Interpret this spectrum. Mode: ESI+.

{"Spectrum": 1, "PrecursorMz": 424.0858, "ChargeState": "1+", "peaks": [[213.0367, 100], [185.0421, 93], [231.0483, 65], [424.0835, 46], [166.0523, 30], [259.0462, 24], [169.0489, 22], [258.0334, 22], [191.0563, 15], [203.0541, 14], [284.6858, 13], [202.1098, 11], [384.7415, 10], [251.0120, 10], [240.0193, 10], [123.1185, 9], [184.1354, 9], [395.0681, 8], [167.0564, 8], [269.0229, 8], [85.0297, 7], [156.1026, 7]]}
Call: Ion C16H19NNaO11+, likely [M+Na]+ of C16H19NO11; structure open. Another ion of the same compound would help confirm this. Confidence 0.92. RT 2.2 min.
Annotated peaks: 424.0835: C16H19NNaO11+ precursor | 259.0462: C10H11O8+ | 231.0483: C7H12NaO7+ | 213.0367: C7H10NaO6+ | 203.0541: C6H12NaO6+ | 191.0563: C7H11O6+ | 185.0421: C6H10NaO5+ | 156.1026: C8H14NO2+

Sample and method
Source: Zea mays
Mass spectrometer: Q-Exactive
Health: healthy
Method: Q-Exactive LC-MS/MS
Project: 3D-Maize I
Accession: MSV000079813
